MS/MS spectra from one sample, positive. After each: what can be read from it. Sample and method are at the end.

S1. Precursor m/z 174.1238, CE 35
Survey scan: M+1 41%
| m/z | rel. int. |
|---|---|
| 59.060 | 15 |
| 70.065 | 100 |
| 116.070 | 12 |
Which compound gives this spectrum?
[M+H]+ of NIO (C7H15N3O2); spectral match. CC(N)=NCCCC(N)C(=O)O. (Organic acids and derivatives / Carboxylic acids and derivatives). Observed at 561 s.
Peaks: m/z 116.070 C5H10NO2+ (piece *CCCC(N)C(=O)O); m/z 70.065 C4H8N+; m/z 59.060 C2H7N2+

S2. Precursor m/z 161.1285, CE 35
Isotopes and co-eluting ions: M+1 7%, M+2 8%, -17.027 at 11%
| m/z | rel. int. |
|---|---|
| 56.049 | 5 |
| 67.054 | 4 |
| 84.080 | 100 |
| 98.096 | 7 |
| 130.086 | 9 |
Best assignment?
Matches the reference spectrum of N-Methyllysine. Formula C7H16N2O2, ion [M+H]+, structure CNCCCCC(N)C(=O)O. Observed at 558 s.
Peaks: m/z 130.086 C6H12NO2+; m/z 98.096 C6H12N+; m/z 84.080 C5H10N+; m/z 67.054 C5H7+; m/z 56.049 C3H6N+

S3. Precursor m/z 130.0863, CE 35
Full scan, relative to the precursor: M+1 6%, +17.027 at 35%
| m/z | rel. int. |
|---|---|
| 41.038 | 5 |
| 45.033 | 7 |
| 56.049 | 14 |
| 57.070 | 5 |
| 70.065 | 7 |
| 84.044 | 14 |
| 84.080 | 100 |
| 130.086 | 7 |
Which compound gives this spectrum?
Composition C6H12NO2+; not identified further. Class: Carboxylic acids and derivatives. Confidence 1.00. Observed at 554 s.
Peaks: m/z 130.086 precursor; m/z 84.080 C5H10N+; m/z 84.044 C4H6NO+; m/z 70.065 C4H8N+; m/z 57.070 C4H9+; m/z 56.049 C3H6N+; m/z 45.033 C2H5O+; m/z 41.038 C3H5+

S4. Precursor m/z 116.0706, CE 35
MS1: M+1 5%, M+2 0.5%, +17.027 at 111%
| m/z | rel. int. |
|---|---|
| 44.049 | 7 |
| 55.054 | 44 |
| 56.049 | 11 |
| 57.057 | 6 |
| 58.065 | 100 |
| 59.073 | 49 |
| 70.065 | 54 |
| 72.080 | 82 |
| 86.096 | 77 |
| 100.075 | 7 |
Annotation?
Composition C5H10NO2+; not identified further. May be an in-source fragment. Confidence 0.99. Observed at 559 s.
Peaks: m/z 72.080 C4H10N+; m/z 70.065 C4H8N+; m/z 58.065 C3H8N+; m/z 56.049 C3H6N+; m/z 55.054 C4H7+; m/z 44.049 C2H6N+

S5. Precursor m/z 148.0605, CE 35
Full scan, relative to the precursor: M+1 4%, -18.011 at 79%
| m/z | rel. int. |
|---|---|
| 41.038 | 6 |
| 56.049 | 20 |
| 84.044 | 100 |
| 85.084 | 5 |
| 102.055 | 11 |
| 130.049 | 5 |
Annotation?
[M+H]+ of glutamic acid (C5H9NO4); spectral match. NC(CCC(=O)O)C(=O)O Isomers are not excluded. Belongs to Organic acids and derivatives / Carboxylic acids and derivatives. Observed at 553 s.
Peaks: m/z 102.055 C4H8NO2+; m/z 84.044 C4H6NO+; m/z 56.049 C3H6N+; m/z 41.038 C3H5+

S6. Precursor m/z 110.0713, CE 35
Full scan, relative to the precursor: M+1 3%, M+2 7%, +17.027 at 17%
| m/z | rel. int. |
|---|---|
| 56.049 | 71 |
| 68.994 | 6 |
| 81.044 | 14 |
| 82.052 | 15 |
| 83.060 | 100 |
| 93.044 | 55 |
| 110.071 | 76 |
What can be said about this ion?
Composition C5H8N3+; not identified further. May be an in-source fragment. Confidence 1.00. Observed at 560 s.
Peaks: m/z 110.071 precursor; m/z 93.044 C5H5N2+; m/z 83.060 C4H7N2+; m/z 81.044 C4H5N2+; m/z 56.049 C3H6N+

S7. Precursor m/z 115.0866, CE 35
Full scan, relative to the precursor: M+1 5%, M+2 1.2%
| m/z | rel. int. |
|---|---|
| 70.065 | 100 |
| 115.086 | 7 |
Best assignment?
Composition C5H11N2O+; not identified further. Class: Carboxylic acids and derivatives. Confidence 1.00. Observed at 559 s.
Peaks: m/z 115.086 precursor; m/z 70.065 C4H8N+

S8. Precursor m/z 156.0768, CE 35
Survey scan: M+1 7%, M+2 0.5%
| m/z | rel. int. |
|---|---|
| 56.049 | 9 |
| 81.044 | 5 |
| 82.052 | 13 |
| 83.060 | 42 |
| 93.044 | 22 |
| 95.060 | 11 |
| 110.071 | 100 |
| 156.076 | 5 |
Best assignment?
Level 2: histidine | C6H9N3O2 | [M+H]+ | NC(Cc1cnc[nH]1)C(=O)O. Observed at 556 s.
Peaks: m/z 156.076 precursor; m/z 110.071 C5H8N3+ histidine immonium; m/z 95.060 C5H7N2+; m/z 93.044 C5H5N2+; m/z 83.060 C4H7N2+ (piece *Cc1cnc[nH]1); m/z 81.044 C4H5N2+ (piece *Cc1cnc[nH]1); m/z 56.049 C3H6N+

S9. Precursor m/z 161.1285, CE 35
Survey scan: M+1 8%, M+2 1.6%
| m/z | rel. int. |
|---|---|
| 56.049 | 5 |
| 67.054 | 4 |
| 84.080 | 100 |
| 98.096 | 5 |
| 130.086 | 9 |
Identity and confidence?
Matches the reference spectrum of N-Methyllysine. Formula C7H16N2O2, ion [M+H]+, structure CNCCCCC(N)C(=O)O. Observed at 553 s.
Peaks: m/z 130.086 C6H12NO2+; m/z 98.096 C6H12N+; m/z 84.080 C5H10N+; m/z 67.054 C5H7+; m/z 56.049 C3H6N+

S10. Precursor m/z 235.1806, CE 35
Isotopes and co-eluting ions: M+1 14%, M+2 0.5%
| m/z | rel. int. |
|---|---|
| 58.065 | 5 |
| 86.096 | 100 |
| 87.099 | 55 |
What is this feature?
C14H23N2O+; most likely C14H22N2O as [M+H]+. No structure assigned. Class: Benzene and substituted derivatives. Confidence 0.99. Observed at 556 s.
Peaks: m/z 86.096 C5H12N+; m/z 58.065 C3H8N+

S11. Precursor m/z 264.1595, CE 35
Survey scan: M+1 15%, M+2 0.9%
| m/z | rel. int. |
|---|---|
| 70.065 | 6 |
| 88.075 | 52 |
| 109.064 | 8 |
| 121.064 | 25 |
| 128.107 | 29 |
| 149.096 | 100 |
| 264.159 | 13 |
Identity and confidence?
Composition C15H22NO3+; not identified further. Class: Organooxygen compounds. Confidence 1.00. Observed at 556 s.
Peaks: m/z 264.159 precursor; m/z 149.096 C10H13O+; m/z 128.107 C7H14NO+; m/z 121.064 C8H9O+; m/z 109.064 C7H9O+; m/z 88.075 C4H10NO+; m/z 70.065 C4H8N+

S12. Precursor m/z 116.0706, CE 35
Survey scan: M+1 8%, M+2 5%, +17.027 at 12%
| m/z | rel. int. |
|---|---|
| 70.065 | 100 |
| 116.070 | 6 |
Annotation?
Composition C5H10NO2+; not identified further. This ion alone may not settle the call. Confidence 0.98. Observed at 557 s.
Peaks: m/z 116.070 precursor; m/z 70.065 C4H8N+

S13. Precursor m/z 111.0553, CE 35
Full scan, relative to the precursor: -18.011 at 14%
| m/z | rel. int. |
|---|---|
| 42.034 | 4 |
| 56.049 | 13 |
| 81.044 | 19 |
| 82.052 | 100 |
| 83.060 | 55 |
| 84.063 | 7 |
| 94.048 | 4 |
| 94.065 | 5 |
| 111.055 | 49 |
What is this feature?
C5H7N2O+; most likely C5H6N2O as [M+H]+. No structure assigned. Class: Azoles. Confidence 0.99. Observed at 557 s.
Possible structures for C5H6N2O [M+H]+ (probability): Imidazole-4-acetaldehyde, O=CCc1c[nH]cn1: 0.49; not listed: 0.51
Peaks: m/z 111.055 precursor; m/z 83.060 C4H7N2+; m/z 81.044 C4H5N2+; m/z 56.049 C3H6N+; m/z 42.034 C2H4N+

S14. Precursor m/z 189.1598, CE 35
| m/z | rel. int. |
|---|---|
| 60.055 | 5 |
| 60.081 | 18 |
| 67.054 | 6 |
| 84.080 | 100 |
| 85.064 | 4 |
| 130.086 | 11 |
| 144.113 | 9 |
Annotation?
Neutral formula C9H20N2O2 ([M+H]+); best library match Nepsilon,nepsilon,nepsilon-trimethyllysine, SMILES C[N+](C)(C)CCCCC(N)C(=O)[O-]. Observed at 554 s.
Peaks: m/z 130.086 C6H12NO2+; m/z 85.064 C5H9O+; m/z 84.080 C5H10N+; m/z 67.054 C5H7+; m/z 60.081 C3H10N+ protonated trimethylamine

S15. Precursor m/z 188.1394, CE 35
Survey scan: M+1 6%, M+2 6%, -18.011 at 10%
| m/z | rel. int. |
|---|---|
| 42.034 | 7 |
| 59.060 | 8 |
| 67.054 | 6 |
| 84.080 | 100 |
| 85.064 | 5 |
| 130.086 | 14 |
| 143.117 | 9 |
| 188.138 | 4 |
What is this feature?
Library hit: NIL; C8H17N3O2; [M+H]+; C(CCCC(N)C(=O)O)N=C(C)N. Observed at 562 s.
Peaks: m/z 188.138 precursor; m/z 143.117 C7H15N2O+; m/z 130.086 C6H12NO2+ (piece *CCCCC(N)C(=O)O); m/z 85.064 C5H9O+; m/z 84.080 C5H10N+; m/z 67.054 C5H7+; m/z 59.060 C2H7N2+; m/z 42.034 C2H4N+

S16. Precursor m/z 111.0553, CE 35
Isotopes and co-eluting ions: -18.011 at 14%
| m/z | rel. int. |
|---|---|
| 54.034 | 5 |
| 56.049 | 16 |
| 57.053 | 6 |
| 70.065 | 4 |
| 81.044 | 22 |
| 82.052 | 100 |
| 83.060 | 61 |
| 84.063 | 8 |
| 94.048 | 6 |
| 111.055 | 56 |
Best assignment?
C5H7N2O+; most likely C5H6N2O as [M+H]+. No structure assigned. Class: Azoles. Confidence 0.99. Observed at 561 s.
Possible structures for C5H6N2O [M+H]+ (probability): Imidazole-4-acetaldehyde, O=CCc1c[nH]cn1: 0.49; not listed: 0.51
Peaks: m/z 111.055 precursor; m/z 83.060 C4H7N2+; m/z 81.044 C4H5N2+; m/z 56.049 C3H6N+; m/z 54.034 C3H4N+

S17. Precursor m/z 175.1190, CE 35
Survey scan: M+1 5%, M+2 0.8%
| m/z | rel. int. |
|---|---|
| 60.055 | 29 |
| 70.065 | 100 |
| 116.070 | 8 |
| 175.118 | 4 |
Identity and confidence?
C6H14N4O2, seen as [M+H]+. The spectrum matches Arginine, N=C(N)NCCCC(N)C(=O)O (MSI level 2). Observed at 554 s.
Peaks: m/z 175.118 precursor; m/z 116.070 C5H10NO2+ (piece *CCCC(N)C(=O)O); m/z 70.065 C4H8N+

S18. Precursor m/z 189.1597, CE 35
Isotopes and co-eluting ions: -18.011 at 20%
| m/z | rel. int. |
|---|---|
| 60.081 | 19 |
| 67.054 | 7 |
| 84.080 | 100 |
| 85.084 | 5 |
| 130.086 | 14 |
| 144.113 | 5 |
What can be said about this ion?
Level 2: Nepsilon,nepsilon,nepsilon-trimethyllysine | C9H20N2O2 | [M+H]+ | C[N+](C)(C)CCCCC(N)C(=O)[O-] No standard was run, so an isomer is possible. Observed at 560 s.
Peaks: m/z 130.086 C6H12NO2+; m/z 84.080 C5H10N+; m/z 67.054 C5H7+; m/z 60.081 C3H10N+ protonated trimethylamine

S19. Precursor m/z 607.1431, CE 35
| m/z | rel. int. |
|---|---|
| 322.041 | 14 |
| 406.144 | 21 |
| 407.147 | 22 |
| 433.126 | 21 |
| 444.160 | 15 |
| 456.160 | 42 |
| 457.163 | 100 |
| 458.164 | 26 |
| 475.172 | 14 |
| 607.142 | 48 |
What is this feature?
Unknown. Observed at 555 s.

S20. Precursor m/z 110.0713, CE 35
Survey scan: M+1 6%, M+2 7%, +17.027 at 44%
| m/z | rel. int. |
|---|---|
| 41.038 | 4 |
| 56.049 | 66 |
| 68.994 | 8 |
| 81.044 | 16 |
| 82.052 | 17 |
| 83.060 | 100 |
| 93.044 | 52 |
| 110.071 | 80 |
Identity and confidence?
Composition C5H8N3+; not identified further. May be an in-source fragment. Confidence 1.00. Observed at 556 s.
Peaks: m/z 110.071 precursor; m/z 93.044 C5H5N2+; m/z 83.060 C4H7N2+; m/z 81.044 C4H5N2+; m/z 56.049 C3H6N+; m/z 41.038 C3H5+

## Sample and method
Source: Homo sapiens
Mass spectrometer: Thermo Orbitrap Fusion Lumos Tribrid
Method: HILIC positive
Time: day 28 after CAR T infusion
Treatment: CD19 CAR T cell therapy
Clinical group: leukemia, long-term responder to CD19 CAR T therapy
Material: bone marrow serum
Run details: outcome: Long-term responders
Dataset: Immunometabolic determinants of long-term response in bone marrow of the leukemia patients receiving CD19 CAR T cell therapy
